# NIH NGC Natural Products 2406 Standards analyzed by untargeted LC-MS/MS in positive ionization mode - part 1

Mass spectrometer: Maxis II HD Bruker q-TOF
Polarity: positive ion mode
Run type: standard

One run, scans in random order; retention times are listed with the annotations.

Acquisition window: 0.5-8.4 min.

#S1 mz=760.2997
abundant	205.086 [C12H13O3+] / 265.108 / 167.070 [C9H11O3+] / 173.060 [C11H9O2+] / 401.161 [C25H23NO4+•] / 217.086 [C13H13O3+]
less abundant	235.097 [C13H15O4+] / 190.063 [C11H10O3+•] / 383.150 [C25H21NO3+•] / 247.098 / 330.106 / 206.089 / 203.071 [C12H11O3+]
low abundance	266.106
#S2 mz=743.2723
abundant	265.110 / 205.086 [C12H13O3+] / 173.061 / 167.069 [C9H11O3+] / 190.065 / 145.063 / 383.150 / 401.153 [C29H21O2+] / 217.085 [C13H13O3+]
less abundant	235.101 / 159.081 / 236.106 / 316.093 [C17H16O6+•] / 85.029 [C4H5O2+]
#S3 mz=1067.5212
abundant	85.028 [C4H5O2+] / 147.064 [C6H11O4+] / 129.054 [C6H9O3+] / 293.122 [C12H21O8+] / 309.119 / 271.244 / 239.094 / 145.049 [C6H9O4+]
less abundant	127.041 / 111.044 [C6H7O2+] / 275.115 / 83.049 [C5H7O+] / 273.097 / 257.103
#S4 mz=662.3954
abundant	662.398 [precursor]
less abundant	336.177
low abundance	549.312 [C27H46N2NaO8+] / 218.113 [C8H16N3O4+] / 236.127 [C13H18NO3+] / 337.186 [C15H29O8+] / 196.130 [C9H19NNaO2+] / 168.137 [C10H18NO+] / 86.098 / 550.318 / 449.258 / 336.126 / 338.191 / 83.049
#S5 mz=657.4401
abundant	640.417 [C33H58N3O9+] / 214.144 [C11H20NO3+] / 196.132 [C11H18NO2+] / 86.096 [C5H12N+] / 314.196 [C16H28NO5+]
less abundant	527.335 / 186.147 / 641.423 / 427.279 [C22H39N2O6+] / 215.146
low abundance	197.139 / 528.339 / 642.428 / 612.426

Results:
S1 (760.2997): The ion is C34H50NO18+. Likely class: Lignan glycosides. Retention 1.9 min.
S2 (743.2723): [M+H]+, C34H46O18, COc1cc(C2OCC3C(c4cc(OC)c(OC5OC(CO)C(O)C(O)C5O)c(OC)c4)OCC23)cc(OC)c1OC1OC(CO)C(O)C(O)C1O, Eleutheroside E [level 2] Regioisomers cannot be ruled out by MS2. Retention 2.0 min.
S3 (1067.5212): [M+H-H2O]+ of Capsianoside ii (C50H84O25); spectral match. C=CC(C)(CCC=C(C)CCC=C(C)CCC=C(C)COC1OC(C)C(O)C(OC2OC(COC3OC(C)C(O)C(O)C3O)C(O)C(O)C2O)C1O)OC1OC(CO)C(O)C(O)C1OC1OC(CO)C(O)C(O)C1O Regioisomers cannot be ruled out by MS2. Retention 2.6 min.
S4 (662.3954): Putatively Enniatin B (C33H57N3O9, [M+Na]+): O=C1OC(C(C)C)C(=O)N(C)C(C(C)C)C(=O)OC(C(C)C)C(=O)N(C)C(C(C)C)C(=O)OC(C(C)C)C(=O)N(C)C1C(C)C. Retention 4.6 min.
S5 (657.4401): [M+NH4]+, C33H57N3O9, CC(C)C1OC(=O)C(C(C)C)N(C)C(=O)C(C(C)C)OC(=O)C(C(C)C)N(C)C(=O)C(C(C)C)OC(=O)C(C(C)C)N(C)C1=O, Enniatin B [level 2]. Retention 4.9 min.
